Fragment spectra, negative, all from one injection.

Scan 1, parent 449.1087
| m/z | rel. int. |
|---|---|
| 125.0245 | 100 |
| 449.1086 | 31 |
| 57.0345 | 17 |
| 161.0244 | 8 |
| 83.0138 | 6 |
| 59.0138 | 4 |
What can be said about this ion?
Level 4: C21H22O11 | [M-H]-. Collision energy 27.5.
Annotated peaks: 57.0345 C3H5O-; 59.0138 C2H3O2-; 83.0138 C4H3O2-; 125.0245 C6H5O3-; 161.0244 C9H5O3-; 449.1086 C21H21O11- precursor

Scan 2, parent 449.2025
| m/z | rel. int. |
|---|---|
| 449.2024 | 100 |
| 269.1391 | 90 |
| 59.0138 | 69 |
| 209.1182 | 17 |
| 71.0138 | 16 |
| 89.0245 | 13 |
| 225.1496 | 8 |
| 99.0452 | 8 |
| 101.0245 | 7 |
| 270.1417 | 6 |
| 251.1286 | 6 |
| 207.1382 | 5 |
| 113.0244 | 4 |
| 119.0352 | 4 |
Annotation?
The ion is C20H33O11-. Collision energy 27.5.
Annotated peaks: 59.0138 C2H3O2-; 71.0138 C3H3O2-; 89.0245 C3H5O3-; 99.0452 C5H7O2-; 101.0245 C4H5O3-; 113.0244 C5H5O3-; 119.0352 C4H7O4-; 209.1182 C12H17O3-; 225.1496 C13H21O3-; 251.1286 C14H19O4-; 269.1391 C14H21O5-; 449.2024 C20H33O11- precursor

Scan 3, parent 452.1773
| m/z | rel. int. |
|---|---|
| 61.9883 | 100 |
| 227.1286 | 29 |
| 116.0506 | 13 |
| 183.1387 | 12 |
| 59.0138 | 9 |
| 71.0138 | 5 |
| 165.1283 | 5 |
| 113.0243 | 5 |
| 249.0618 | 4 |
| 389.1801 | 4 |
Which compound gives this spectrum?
Level 4: C18H30NO12-. Collision energy 27.5.
Annotated peaks: 59.0138 C2H3O2-; 71.0138 C3H3O2-; 113.0243 C5H5O3-; 116.0506 C8H6N-; 165.1283 C11H17O-; 183.1387 C11H19O2-; 227.1286 C12H19O4-; 249.0618 C9H13O8-

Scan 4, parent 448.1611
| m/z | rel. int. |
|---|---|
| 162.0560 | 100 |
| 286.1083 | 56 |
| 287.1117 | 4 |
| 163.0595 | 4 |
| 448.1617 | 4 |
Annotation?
Likely formula C22H27NO9 ([M-H]-, ion C22H26NO9-). Likely class: Isoquinolines and derivatives. Collision energy 27.5.
Possible structures for C22H27NO9 [M-H]- (probability): OCC1OC(Oc2cc(CC3NCCc4cc(O)c(O)cc43)ccc2O)C(O)C(O)C1O (in silico) 0.11; OCC1OC(Oc2ccc(CC3NCCc4cc(O)c(O)cc43)cc2O)C(O)C(O)C1O (in silico) 0.04; something else 0.85
Annotated peaks: 162.0560 C9H8NO2-; 286.1083 C16H16NO4-; 448.1617 C22H26NO9- precursor

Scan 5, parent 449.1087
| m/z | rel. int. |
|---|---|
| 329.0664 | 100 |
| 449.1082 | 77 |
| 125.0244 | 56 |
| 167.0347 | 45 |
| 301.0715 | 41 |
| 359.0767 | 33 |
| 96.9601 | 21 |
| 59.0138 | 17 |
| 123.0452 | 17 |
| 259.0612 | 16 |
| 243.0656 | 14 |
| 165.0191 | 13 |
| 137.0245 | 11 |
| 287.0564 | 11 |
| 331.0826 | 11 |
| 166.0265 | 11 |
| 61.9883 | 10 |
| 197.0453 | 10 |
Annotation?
The ion is C21H21O11-. Likely class: Flavonoids. Collision energy 27.5.
Annotated peaks: 59.0138 C2H3O2-; 123.0452 C7H7O2-; 125.0244 C6H5O3-; 137.0245 C7H5O3-; 165.0191 C8H5O4-; 166.0265 C8H6O4-•; 167.0347 C8H7O4-; 197.0453 C9H9O5-; 243.0656 C14H11O4-; 259.0612 C14H11O5-; 287.0564 C15H11O6-; 301.0715 C16H13O6-; 329.0664 C17H13O7-; 331.0826 C17H15O7-; 359.0767 C18H15O8- (loss of C3H6O3); 449.1082 C21H21O11- precursor

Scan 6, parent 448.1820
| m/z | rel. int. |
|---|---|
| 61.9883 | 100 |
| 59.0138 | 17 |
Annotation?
Precursor ion composition C19H30NO11-; no structure assigned. Collision energy 27.5.
Annotated peaks: 59.0138 C2H3O2-

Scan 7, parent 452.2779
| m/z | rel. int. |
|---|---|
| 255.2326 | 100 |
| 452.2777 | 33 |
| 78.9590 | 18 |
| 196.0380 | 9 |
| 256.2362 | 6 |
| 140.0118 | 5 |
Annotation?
[M-H]- of LPE 16:0, C21H44NO7P (rule-based lipid annotation). Collision energy 27.5.
Annotated peaks: 78.9590 O3P-; 140.0118 C2H7NO4P-; 196.0380 C5H11NO5P-; 255.2326 C16H31O2-; 452.2777 C21H43NO7P- precursor

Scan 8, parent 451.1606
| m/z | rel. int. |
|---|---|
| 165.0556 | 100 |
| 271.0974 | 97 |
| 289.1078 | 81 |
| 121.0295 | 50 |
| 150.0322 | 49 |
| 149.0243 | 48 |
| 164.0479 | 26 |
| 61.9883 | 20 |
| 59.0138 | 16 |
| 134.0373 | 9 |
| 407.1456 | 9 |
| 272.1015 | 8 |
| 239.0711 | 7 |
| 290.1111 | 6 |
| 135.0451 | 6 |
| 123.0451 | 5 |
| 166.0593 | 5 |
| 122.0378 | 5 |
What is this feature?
The ion is C22H27O10-. Collision energy 27.5.
Annotated peaks: 59.0138 C2H3O2-; 121.0295 C7H5O2-; 123.0451 C7H7O2-; 135.0451 C8H7O2-; 149.0243 C8H5O3-; 150.0322 C8H6O3-•; 164.0479 C9H8O3-•; 165.0556 C9H9O3-; 239.0711 C15H11O3-; 271.0974 C16H15O4-; 289.1078 C16H17O5-

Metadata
Species named by the depositors: Erythrina variegata
MS platform: Q Exactive
Study: Reference metabolome of Erythrina variegata, several tissues, redundant spectra removed
